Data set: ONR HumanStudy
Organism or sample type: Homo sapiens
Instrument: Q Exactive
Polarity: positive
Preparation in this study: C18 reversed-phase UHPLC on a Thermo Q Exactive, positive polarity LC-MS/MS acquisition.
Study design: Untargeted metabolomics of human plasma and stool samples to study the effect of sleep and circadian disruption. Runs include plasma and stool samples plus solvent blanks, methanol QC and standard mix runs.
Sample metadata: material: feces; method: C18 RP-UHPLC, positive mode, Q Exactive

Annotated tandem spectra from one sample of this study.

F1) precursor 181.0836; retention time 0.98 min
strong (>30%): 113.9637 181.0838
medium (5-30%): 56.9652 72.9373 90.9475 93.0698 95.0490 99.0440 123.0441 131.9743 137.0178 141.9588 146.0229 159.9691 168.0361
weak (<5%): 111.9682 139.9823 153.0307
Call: No annotation.

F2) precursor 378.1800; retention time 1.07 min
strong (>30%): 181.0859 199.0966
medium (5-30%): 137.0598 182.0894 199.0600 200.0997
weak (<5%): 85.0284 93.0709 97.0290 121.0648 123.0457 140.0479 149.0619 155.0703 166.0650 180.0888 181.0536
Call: Not annotated.

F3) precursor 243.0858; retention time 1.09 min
strong (>30%): 140.0469 155.0702 [C8H11O3+] 181.0495 [C9H9O4+]
medium (5-30%): 102.0913 123.0441 [C7H7O2+] 123.1168 133.0285 [C8H5O2+] 137.0598 [C8H9O2+] 156.0736 165.0546 [C9H9O3+] 179.0703 [C10H11O3+] 180.0416 193.0497 [C10H9O4+] 195.0653 [C10H11O4+] 197.0808 [C10H13O4+] 207.0652 [C11H11O4+] 225.0756 [C11H13O5+] 243.0895
Call: C11H15O6+; most likely C11H14O6 as [M+H]+. No structure assigned. Confidence 0.98.
Structure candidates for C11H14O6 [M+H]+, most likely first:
2,3-dihydroxy-1-(4-hydroxy-3,5-dimethoxyphenyl)propan-1-one, COc1cc(C(=O)C(O)CO)cc(OC)c1O 0.48
methyl 2-hydroxy-2-(4-hydroxy-3,5-dimethoxyphenyl)acetate, COC(=O)C(O)c1cc(OC)c(O)c(OC)c1 0.04
none of these 0.48

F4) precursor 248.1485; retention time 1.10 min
strong (>30%): 99.0441 [C5H7O2+] 125.0960 195.1016 [C11H15O3+] 203.9378 208.9435 226.9543
medium (5-30%): 95.0500 [C6H7O+] 107.0854 [C8H11+] 129.0559 135.0805 [C9H11O+] 141.0547 153.0910 [C9H13O2+] 167.0723 169.0880 171.1035 185.9279 196.1083 213.1122 [C11H17O4+]
Call: C11H22NO5+; most likely C11H18O5 as [M+NH4]+. No structure assigned. Confidence 0.94.

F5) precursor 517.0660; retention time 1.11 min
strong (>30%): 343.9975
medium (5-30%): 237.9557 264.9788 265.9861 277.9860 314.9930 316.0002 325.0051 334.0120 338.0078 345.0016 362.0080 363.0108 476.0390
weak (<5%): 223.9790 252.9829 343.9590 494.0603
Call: Unknown.

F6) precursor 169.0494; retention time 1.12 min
strong (>30%): 141.0547 [C7H9O3+] 169.0494 [C8H9O4+ (precursor)]
medium (5-30%): 81.0335 [C5H5O+] 81.0699 [C6H9+] 95.0854 105.0699 107.0855 109.0284 [C6H5O2+] 109.0647 111.0440 [C6H7O2+] 123.0804 125.0598 [C7H9O2+] 126.0312 133.0649 142.0580 146.9817 151.0754 154.0261
Call: C8H9O4+; most likely C8H8O4 as [M+H]+. No structure assigned. Confidence 0.95.
Structure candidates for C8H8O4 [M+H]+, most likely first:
2,6-Dimethoxyquinone, COC1=CC(=O)C=C(OC)C1=O 0.18
2,5-Dimethoxy-1,4-benzoquinone, COC1=CC(=O)C(OC)=CC1=O 0.14
4,5-dimethoxycyclohexa-3,5-diene-1,2-dione, COC1=CC(=O)C(=O)C=C1OC 0.05
3,5-dimethoxycyclohexa-3,5-diene-1,2-dione, COC1=CC(=O)C(=O)C(OC)=C1 0.04
none of these 0.59

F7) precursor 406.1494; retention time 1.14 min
strong (>30%): 104.0705 [C4H10NO2+] 151.0389 [C8H7O3+] 303.0852 [C16H15O6+]
medium (5-30%): 87.0440 [C4H7O2+] 123.0440 [C7H7O2+] 139.0407 147.0439 [C9H7O2+] 165.0545 [C9H9O3+] 181.0495 [C9H9O4+] 193.0500 [C10H9O4+] 304.0884
weak (<5%): 86.0609 152.0425 163.0410 195.0658 217.0887 285.0752 303.0378
Call: C20H24NO8+; most likely C20H23NO8 as [M+H]+. No structure assigned. Confidence 0.95.
Structure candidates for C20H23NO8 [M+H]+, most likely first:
O=C(O)CCCNCc1c(O)cc(O)c2c1OC(c1ccc(O)c(O)c1)C(O)C2 (in silico) 0.20
none of these 0.80

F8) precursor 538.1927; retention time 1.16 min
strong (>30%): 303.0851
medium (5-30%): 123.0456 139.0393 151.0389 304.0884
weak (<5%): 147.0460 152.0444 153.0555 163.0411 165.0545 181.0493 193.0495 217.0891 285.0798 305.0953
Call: No annotation.

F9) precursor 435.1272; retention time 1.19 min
strong (>30%): 123.0441 [C7H7O2+] 151.0387 [C8H7O3+] 303.0850 [C16H15O6+]
medium (5-30%): 139.0389 [C7H7O3+] 165.0569 181.0511 193.0510 [C10H9O4+] 225.1124 [C12H17O4+] 239.0912 [C12H15O5+] 304.0894
weak (<5%): 127.0400 147.0452 152.0436 207.0670 208.7828 251.7863 285.0787 360.0732
Call: C21H23O10+; most likely C21H22O10 as [M+H]+. No structure assigned. Confidence 0.84.
Structure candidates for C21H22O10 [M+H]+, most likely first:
OCC1OC2(Cc3c(cc(O)c4c3OC(c3ccc(O)c(O)c3)C(O)C4)O2)C(O)C1O 0.10
Oc1ccc(C2Oc3c(c(O)cc4c3CC3(OCC(O)C(O)C3O)O4)CC2O)cc1O 0.08
none of these 0.82

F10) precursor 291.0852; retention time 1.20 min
strong (>30%): 123.0440 [C7H7O2+] 139.0390 [C7H7O3+]
medium (5-30%): 124.0473 140.0423 147.0440 [C9H7O2+] 165.0545 [C9H9O3+] 207.0651 [C11H11O4+] 291.0852 [C15H15O6+ (precursor)]
weak (<5%): 95.0490 [C6H7O+] 119.0492 [C8H7O+] 148.0475 151.0390 [C8H7O3+] 161.0595 [C10H9O2+] 163.0389 [C9H7O3+] 166.0578 169.0492 [C8H9O4+] 179.0701 [C10H11O3+] 189.0547 [C11H9O3+]
Call: [M+H]+ of epicatechin (C15H14O6); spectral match. Oc1cc(O)c2c(c1)OC(c1ccc(O)c(O)c1)C(O)C2 Alternative with the same formula: 3`,4,4`,5,7-Pentahydroxyflavan (Oc1cc(O)c2c(c1)OC(c1ccc(O)c(O)c1)CC2O).

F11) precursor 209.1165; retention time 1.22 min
strong (>30%): 96.0442 109.0648 [C7H9O+] 123.0804 149.0597 [C9H9O2+] 149.0961 [C10H13O+] 151.0389 [C8H7O3+] 151.0753 [C9H11O2+] 155.1064 [C9H15O2+] 193.0856 [C11H13O3+] 203.9382
medium (5-30%): 95.0492 [C6H7O+] 95.0856 [C7H11+] 99.0440 [C5H7O2+] 121.0661 125.0599 [C7H9O2+] 167.0699 [C9H11O3+] 185.9305 186.9680
Call: Ion formula C12H17O3+; adduct and structure open. Confidence 1.00.

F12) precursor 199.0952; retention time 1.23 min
strong (>30%): 128.9507 181.0858 [C10H13O3+]
medium (5-30%): 74.0966 88.9683 93.0698 [C7H9+] 95.0490 [C6H7O+] 99.0439 [C5H7O2+] 121.0648 [C8H9O+] 135.9454 140.0468 146.9613 149.0596 [C9H9O2+] 153.9558 158.9611 166.0623 182.0894 183.1021 199.0943 [C10H15O4+ (precursor)]
Call: C10H15O4+; most likely C10H14O4 as [M+H]+. No structure assigned. Confidence 0.90.

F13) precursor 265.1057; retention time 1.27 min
strong (>30%): 145.0648 [C10H9O+] 167.0700 [C9H11O3+] 173.0596 [C11H9O2+] 205.0859 [C12H13O3+] 217.0859 [C13H13O3+] 265.1088 [C14H17O5+ (precursor)]
medium (5-30%): 117.0697 [C9H9+] 119.0855 [C9H11+] 135.0820 159.0803 [C11H11O+] 175.0754 [C11H11O2+] 187.0752 [C12H11O2+] 190.0651 203.0731 203.1068 [C13H15O2+] 206.0894 219.1023 [C13H15O3+] 247.0965 [C14H15O4+]
Call: Ion formula C14H17O5+; adduct and structure open. Confidence 1.00.

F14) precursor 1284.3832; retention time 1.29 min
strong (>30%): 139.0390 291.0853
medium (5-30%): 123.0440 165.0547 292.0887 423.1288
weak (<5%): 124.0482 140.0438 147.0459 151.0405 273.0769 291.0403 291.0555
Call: Unknown.

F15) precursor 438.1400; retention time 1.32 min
strong (>30%): 123.0441 [C7H7O2+] 139.0390 [C7H7O3+] 289.0698 [C15H13O6+]
medium (5-30%): 151.0388 [C8H7O3+] 163.0389 [C9H7O3+] 167.0701 [C9H11O3+] 177.0567 187.0387 [C11H7O3+] 223.0935 290.0737
weak (<5%): 137.0253 149.0610 155.0717 159.0462 239.1286 259.1212 289.0395 307.0851
Call: C20H24NO10+; most likely C20H20O10 as [M+NH4]+. No structure assigned. Confidence 0.97.

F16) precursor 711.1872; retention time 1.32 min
strong (>30%): 123.0440 [C7H7O2+] 127.0392 [C6H7O3+] 139.0391 [C7H7O3+] 163.0388 [C9H7O3+] 291.0855 [C15H15O6+]
medium (5-30%): 135.0456 151.0405 165.0557 [C9H9O3+] 247.0596 [C13H11O5+] 248.0658 259.0632 271.0605 [C15H11O5+] 275.0590 [C7H15O11+] 287.0580 289.0742 [C8H17O11+] 301.0740 [C9H17O11+] 409.0989 [C15H21O13+] 427.1060 [C15H23O14+]
Call: C35H35O16+; most likely C35H34O16 as [M+H]+. No structure assigned. Likely class: Flavonoids. Confidence 0.96.
Structure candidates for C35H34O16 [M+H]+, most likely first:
Oc1cc(O)c2c(c1)OC(c1ccc(O)c(O)c1)C(OC1OCC(O)C(O)C1O)C2c1c(O)cc(O)c2c1OC(c1ccc(O)c(O)c1)C(O)C2 (in silico) 0.16
Oc1cc(O)c2c(c1)OC(c1ccc(O)c(O)c1)C(O)C2c1c(OC2OCC(O)C(O)C2O)cc(O)c2c1OC(c1ccc(O)c(O)c1)C(O)C2 0.06
none of these 0.78

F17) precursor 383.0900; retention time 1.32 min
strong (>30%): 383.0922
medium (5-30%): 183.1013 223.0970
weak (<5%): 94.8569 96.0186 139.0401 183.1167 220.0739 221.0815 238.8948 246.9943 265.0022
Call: Not annotated.

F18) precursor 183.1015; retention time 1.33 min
strong (>30%): 93.0697 [C7H9+] 95.0854 [C7H11+] 97.0647 [C6H9O+] 99.0439 [C5H7O2+] 123.0804 125.0597 [C7H9O2+] 137.0961 [C9H13O+] 155.1065 [C9H15O2+] 165.0909 [C10H13O2+] 183.1014 [C10H15O3+ (precursor)]
medium (5-30%): 71.0493 [C4H7O+] 81.0699 [C6H9+] 109.1011 [C8H13+] 113.9636 119.0855 [C9H11+] 127.0752 [C7H11O2+] 141.0910 [C8H13O2+] 147.0803 [C10H11O+]
Call: Ion formula C10H15O3+; adduct and structure open. Confidence 1.00.

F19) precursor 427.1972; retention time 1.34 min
strong (>30%): 203.1067 [C13H15O2+] 247.1327 [C15H19O3+] 265.1427 [C15H21O4+]
medium (5-30%): 85.0284 [C4H5O2+] 119.0867 [C9H11+] 135.0805 [C9H11O+] 139.0408 161.0979 165.0931 175.0759 [C11H11O2+] 175.1118 [C12H15O+] 187.1141 201.1303 223.0964 [C12H15O4+] 225.1123 [C12H17O4+] 226.1163 229.1256 266.1472
Call: C21H31O9+; most likely C21H30O9 as [M+H]+. No structure assigned. Confidence 0.94.

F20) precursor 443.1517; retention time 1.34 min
strong (>30%): 443.1521 [C18H28NaO11+ (precursor)]
medium (5-30%): 173.0208 [C8H6NaO3+] 185.0418 [C6H10NaO5+] 206.0548 259.0824 [C11H15O7+] 265.1425
weak (<5%): 95.0111 [C3H4NaO2+] 113.0207 [C3H6NaO3+] 139.0388 [C7H7O3+] 181.0522 201.0391 [C8H9O6+] 203.0555 [C8H11O6+] 207.0636 220.1216 223.0971 [C12H15O4+] 247.1367 249.0762 281.1023 [C14H17O6+]
Call: C18H28NaO11+; most likely C18H28O11 as [M+Na]+. No structure assigned. Confidence 0.97.

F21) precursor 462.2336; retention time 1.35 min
strong (>30%): 247.1323 [C15H19O3+] 265.1427 [C15H21O4+]
medium (5-30%): 135.0805 [C9H11O+] 159.1189 161.0960 [C11H13O+] 165.0909 [C10H13O2+] 175.0753 [C11H11O2+] 175.1140 187.1117 [C13H15O+] 201.1273 [C14H17O+] 203.1066 [C13H15O2+] 211.1117 [C15H15O+] 217.1220 [C14H17O2+] 229.1219 [C15H17O2+] 248.1357 266.1462
weak (<5%): 85.0283 [C4H5O2+] 173.1328 [C13H17+]
Call: C21H36NO10+; most likely C21H32O10 as [M+NH4]+. No structure assigned. Confidence 0.99.
Structure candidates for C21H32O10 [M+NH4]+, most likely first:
dihydrophaseic acid 4-O-glucoside, CC(C=CC1(O)C2(C)COC1(C)CC(OC1OC(CO)C(O)C(O)C1O)C2)=CC(=O)O 0.28
CC1C2(OC3OC(CO)C(O)C(O)C3O)CC34CC(=O)OC3(CC(O)C4C)C1(C)CO2 0.05
none of these 0.67

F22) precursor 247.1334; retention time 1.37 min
strong (>30%): 83.0492 [C5H7O+] 95.0491 [C6H7O+] 107.0854 [C8H11+] 109.0647 [C7H9O+] 119.0858 [C9H11+] 123.0805 131.0856 [C10H11+] 153.0909 [C9H13O2+] 159.0824 165.0931 183.0335 189.0938 195.1018 [C11H15O3+] 199.1118 [C14H15O+] 201.1279 [C14H17O+] 213.1125 217.1224 [C14H17O2+] 247.1322 [C15H19O3+ (precursor)]
Call: Ion formula C15H19O3+; adduct and structure open. Confidence 1.00.

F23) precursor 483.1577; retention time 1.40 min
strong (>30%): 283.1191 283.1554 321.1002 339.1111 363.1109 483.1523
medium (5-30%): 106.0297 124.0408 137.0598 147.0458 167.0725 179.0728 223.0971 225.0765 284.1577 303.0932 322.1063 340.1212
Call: No confident match or formula.

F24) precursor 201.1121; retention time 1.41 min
strong (>30%): 99.0440 [C5H7O2+] 155.1066 [C9H15O2+] 165.0909 [C10H13O2+] 183.1016 [C10H15O3+]
medium (5-30%): 71.0493 [C4H7O+] 81.0699 [C6H9+] 93.0698 [C7H9+] 95.0854 [C7H11+] 97.0647 [C6H9O+] 119.0855 [C9H11+] 123.0804 125.0597 [C7H9O2+] 127.0753 [C7H11O2+] 137.0962 [C9H13O+] 139.0755 [C8H11O2+] 141.0910 [C8H13O2+] 169.0131 184.1049
Call: Ion formula C10H17O4+; adduct and structure open. Confidence 1.00.

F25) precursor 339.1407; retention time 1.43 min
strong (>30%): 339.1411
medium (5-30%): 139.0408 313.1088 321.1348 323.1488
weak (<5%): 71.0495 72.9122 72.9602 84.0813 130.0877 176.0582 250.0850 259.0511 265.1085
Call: No confident match or formula.

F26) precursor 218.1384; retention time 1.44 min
strong (>30%): 99.0440 [C5H7O2+] 183.1016 [C10H15O3+]
medium (5-30%): 123.0804 127.0754 [C7H11O2+] 137.0963 [C9H13O+] 139.0755 [C8H11O2+] 141.0910 [C8H13O2+] 155.1065 [C9H15O2+] 165.0909 [C10H13O2+] 167.0702 172.9528 184.1050 194.9435
weak (<5%): 93.0698 [C7H9+] 95.0854 [C7H11+] 119.0854 [C9H11+] 125.0597 [C7H9O2+] 166.0941
Call: C10H20NO4+; most likely C10H16O4 as [M+NH4]+. No structure assigned. Confidence 0.98.
Structure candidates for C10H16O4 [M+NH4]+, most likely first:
6,9-dioxo-decanoic acid, CC(=O)CCC(=O)CCCCC(=O)O 0.18
none of these 0.82

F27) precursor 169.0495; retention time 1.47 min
strong (>30%): 109.0283 [C6H5O2+] 141.0546 [C7H9O3+] 169.0493 [C8H9O4+ (precursor)]
medium (5-30%): 81.0335 [C5H5O+] 126.0311 142.0579 154.0259
weak (<5%): 68.9972 98.0361 109.0647 110.0315 111.0075 [C5H3O3+] 111.0439 [C6H7O2+] 123.0803 127.0384 137.0235 139.0391
Call: Ion formula C8H9O4+; adduct and structure open. Confidence 1.00.

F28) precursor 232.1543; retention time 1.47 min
strong (>30%): 179.1066 [C11H15O2+] 197.1173 [C11H17O3+]
medium (5-30%): 71.0493 [C4H7O+] 107.0491 [C7H7O+] 133.1015 [C10H13+] 139.0757 [C8H11O2+] 157.0880 158.0963 159.0998 161.0959 [C11H13O+] 180.1099 199.0966
weak (<5%): 109.0659 [C7H9O+] 137.0960 151.1138 153.0929 155.0706 198.1206
Call: C11H22NO4+; most likely C11H18O4 as [M+NH4]+. No structure assigned. Confidence 0.97.

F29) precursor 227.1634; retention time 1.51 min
strong (>30%): 99.0439 [C5H7O2+] 123.0804 125.0961 167.0702
medium (5-30%): 69.0337 [C4H5O+] 71.0494 [C4H7O+] 107.0854 [C8H11+] 109.0646 [C7H9O+] 109.1011 [C8H13+] 125.0598 [C7H9O2+] 133.1011 [C10H13+] 147.0805 [C10H11O+] 151.1116 [C10H15O+] 163.9400 177.0545 181.0494 193.0857 209.1533 [C13H21O2+]
Call: C13H23O3+; most likely C13H22O3 as [M+H]+. No structure assigned. Confidence 0.96.
